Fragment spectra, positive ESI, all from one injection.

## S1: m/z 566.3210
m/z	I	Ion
184.072	1000
566.320	757
146.980	265	C2H5NaO4P+
507.244	208	C25H41NaO7P+
361.273	119
563.313	103
563.816	93
383.257	72	C25H35O3+
124.999	70
564.316	69
-> Composition C28H50NNaO7P+; not identified further. Estimated probability 1.00. Elutes at 429 s.

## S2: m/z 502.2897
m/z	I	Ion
502.292	1000	precursor
459.246	555	C21H41NaO7P+
339.287	171
460.252	114
499.285	83
120.964	74
340.287	72
499.781	55
136.932	48
441.248	45
-> Ion C23H46NNaO7P+, likely [M+Na]+ of C23H46NO7P; structure open. Estimated probability 0.91. Elutes at 463 s.

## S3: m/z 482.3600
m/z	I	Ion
482.359	1000	precursor
104.107	505	C5H14NO+
480.343	473
184.072	293	C5H15NO4P+
124.999	133	C2H6O4P+
339.286	118
240.098	47	C8H19NO5P+
181.025	42	C5H10O5P+
86.095	39
166.062	35
-> Level 3: C24H52NO6P | [M+H]+ | LPC O-16:0 or isomer. Elutes at 467 s.

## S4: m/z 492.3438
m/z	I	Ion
492.342	1000	precursor
320.330	521	C22H42N+
355.318	303	C22H43O3+
338.339	267	C22H44NO+
474.336	147	C25H49NO5P+
155.009	96	C3H8O5P+
478.341	84
321.327	71
98.984	59	H4O4P+
451.176	58
-> Ion formula probably C25H51NO6P+. Estimated probability 0.88. Elutes at 530 s.

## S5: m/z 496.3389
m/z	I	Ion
355.319	1000	C22H43O3+
496.332	560	precursor
478.333	355
155.012	273
381.274	151	C19H42O5P+
349.147	142
316.751	139
489.818	134
480.333	122
179.105	116	C11H15O2+
-> Level 3: LPE 19:0 | C24H50NO7P | [M+H]+. The spectrum gives chain length, not branching or attachment site. Elutes at 531 s.

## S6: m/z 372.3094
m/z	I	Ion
263.235	1000	C18H31O+
245.224	436	C18H29+
337.272	381	C21H37O3+
109.100	191	C8H13+
95.085	180	C7H11+
81.071	166	C6H9+
337.206	164
264.239	150
355.281	125
123.116	121	C9H15+
-> Tentative: MG 18:2 (C21H38O4, [M+NH4]+). Double-bond position and branching are not determined. Elutes at 540 s.

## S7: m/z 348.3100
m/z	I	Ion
313.273	1000	C19H37O3+
239.237	538	C16H31O+
331.283	454	C19H39O4+
112.028	402
314.280	390
85.101	155	C6H13+
95.085	152	C7H11+
240.238	140
257.249	122
332.285	119
-> C19H38O4, [M+NH4]+: MG 16:0 or an isomer (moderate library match). The spectrum gives chain length, not branching or attachment site. Elutes at 567 s.

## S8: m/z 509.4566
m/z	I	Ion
255.230	1000	C16H31O2+
237.220	910	C16H29O+
142.026	810
491.447	229	C32H59O3+
369.344	190
219.210	179	C16H27+
256.236	166
83.087	156
238.223	155
149.133	101	C11H17+
-> Composition C32H61O4+; not identified further. Estimated probability 0.99. Elutes at 571 s.

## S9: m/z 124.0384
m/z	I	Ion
124.039	1000	precursor
78.033	60	C5H4N+
80.049	52	C5H6N+
115.965	43
96.046	38
-> Ion C6H6NO2+, likely [M+H]+ of C6H5NO2; structure open. Class: Pyridines and derivatives. Estimated probability 0.97. Elutes at 575 s.
Ranked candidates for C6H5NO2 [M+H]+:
  0.44 nicotinic acid, O=C(O)c1cccnc1
  0.56 none of these

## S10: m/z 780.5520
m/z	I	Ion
184.072	1000	C5H15NO4P+
780.552	148	precursor
146.981	51
-> Ion C44H79NO8P+, likely [M+H]+ of C44H78NO8P; structure open. Estimated probability 0.98. Elutes at 694 s.

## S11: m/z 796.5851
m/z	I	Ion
184.072	1000	C5H15NO4P+
796.588	267	precursor
185.077	95
264.269	72	C18H34N+
793.593	61
792.596	60
794.592	52
538.517	43	C34H68NO3+
782.653	41
-> Ion formula probably C45H83NO8P+. Elutes at 717 s.

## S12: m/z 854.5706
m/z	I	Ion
184.072	1000	C5H15NO4P+
854.578	250
185.075	90
124.999	49	C2H6O4P+
305.980	42
86.098	40
-> Lipid PC 42:10 (C50H80NO8P, [M+H]+); chains and positions are not fixed. Estimated probability 0.94. Elutes at 733 s.

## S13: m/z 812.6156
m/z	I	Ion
184.072	1000	C5H15NO4P+
810.600	178
812.613	147	precursor
185.077	59
-> [M+H]+ of PC 38:3, C46H86NO8P (rule-based lipid annotation). Elutes at 737 s.

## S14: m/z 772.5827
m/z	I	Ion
184.072	1000	C5H15NO4P+
772.583	308	precursor
629.550	165	C41H73O4+
770.573	130
630.556	78	C37H77NO4P+
769.582	58
768.588	46
-> Composition C43H83NO8P+; not identified further. Class: Glycerophospholipids. Estimated probability 0.99. Elutes at 757 s.

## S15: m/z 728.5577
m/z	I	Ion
184.073	1000	C5H15NO4P+
339.289	193	C21H39O3+
725.554	150
728.556	121	precursor
666.480	102	C38H69NO6P+
726.561	81
542.491	56	C36H64NO2+
340.290	48
390.272	48	C20H41NO4P+
-> Composition C41H79NO7P+; not identified further. Class: Glycerophospholipids. Estimated probability 0.98. Elutes at 766 s.

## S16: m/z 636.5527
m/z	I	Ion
339.288	1000	C21H39O3+
337.271	770	C21H37O3+
601.518	537	C39H69O4+
619.524	301	C39H71O5+
340.288	279
338.274	154
602.505	135
262.249	115
620.522	90	C38H70NO5+
165.136	84
-> Head-group and chain ions give diacylglycerol: DG 18:1_18:2, C39H70O5, [M+NH4]+. Elutes at 786 s.

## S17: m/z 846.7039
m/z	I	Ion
684.651	1000	C42H86NO5+
666.642	547
685.655	379
282.277	360	C18H36NO+
667.643	283
264.266	222	C18H34N+
686.655	138
300.289	133	C18H38NO2+
846.699	127	precursor
648.632	117
-> Ion C48H96NO10+, likely [M+H]+ of C48H95NO10; structure open. Estimated probability 0.97. Elutes at 791 s.

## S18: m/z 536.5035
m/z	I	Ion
264.267	1000	C18H34N+
536.504	769	precursor
518.492	403	C34H64NO2+
252.266	253	C17H34N+
282.276	242	C18H36NO+
262.257	111
533.389	86
266.262	71
506.491	69	C33H64NO2+
203.097	66
-> Head-group and chain ions give ceramide: Cer 18:1;O2/16:1, C34H65NO3, [M+H]+. Double-bond positions are not determined. Elutes at 799 s.

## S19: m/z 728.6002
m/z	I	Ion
264.267	1000	C18H34N+
184.072	767
710.593	295	C42H80NO7+
725.503	211
725.835	192
339.291	179
726.541	177
548.539	171	C36H70NO2+
725.553	161
265.266	129
-> HexCer 18:1;O2/18:0, C42H81NO8, [M+H]+; hexosylceramide by its class-specific fragments. Elutes at 801 s.

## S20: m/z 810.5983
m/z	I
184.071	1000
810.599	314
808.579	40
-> Composition C44H86NNaO8P+; not identified further. Another ion of the same compound would help confirm this. Estimated probability 0.92. Elutes at 802 s.

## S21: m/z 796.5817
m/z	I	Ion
184.073	1000	C5H15NO4P+
655.567	906	C43H75O4+
796.585	726	precursor
656.565	405
794.591	275
657.570	186
653.534	159
793.600	150
792.538	146
124.999	134	C2H6O4P+
-> Composition C45H83NO8P+; not identified further. Estimated probability 0.99. Elutes at 805 s.

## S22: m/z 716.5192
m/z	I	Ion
575.501	1000	C37H67O4+
576.510	508	C33H71NO4P+
713.569	497
716.523	448	precursor
184.072	234	C5H15NO4P+
714.559	132
713.482	112
713.452	111
455.294	85	C25H44O5P+
681.495	80
-> Composition C39H75NO8P+; not identified further. Estimated probability 0.99. Elutes at 812 s.

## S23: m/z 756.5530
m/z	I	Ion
184.072	1000	C5H15NO4P+
756.550	193	precursor
146.983	58	C4H4O4P+
185.076	46
-> Composition C42H79NO8P+; not identified further. Class: Glycerophospholipids. Estimated probability 1.00. Elutes at 844 s.

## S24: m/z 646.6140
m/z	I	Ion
264.270	1000
628.606	627
630.618	503
629.606	294
644.598	270
282.277	213	C18H36NO+
631.626	194
80.950	182
265.269	170
252.268	158	C17H34N+
-> Cer 18:1;O2/24:2, C42H79NO3, [M+H]+; ceramide by its class-specific fragments. Double-bond positions are not determined. Elutes at 857 s.

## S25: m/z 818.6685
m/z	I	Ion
656.623	1000
638.608	815	C40H80NO4+
657.622	441
282.281	324
300.290	303	C18H38NO2+
264.267	245	C18H34N+
639.604	241	C44H79O2+
184.072	179
818.657	173
620.573	131
-> Ion C46H92NO10+, likely [M+H]+ of C46H91NO10; structure open. Estimated probability 0.95. Elutes at 862 s.

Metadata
Organism: Mus musculus
MS platform: maXis
Preparation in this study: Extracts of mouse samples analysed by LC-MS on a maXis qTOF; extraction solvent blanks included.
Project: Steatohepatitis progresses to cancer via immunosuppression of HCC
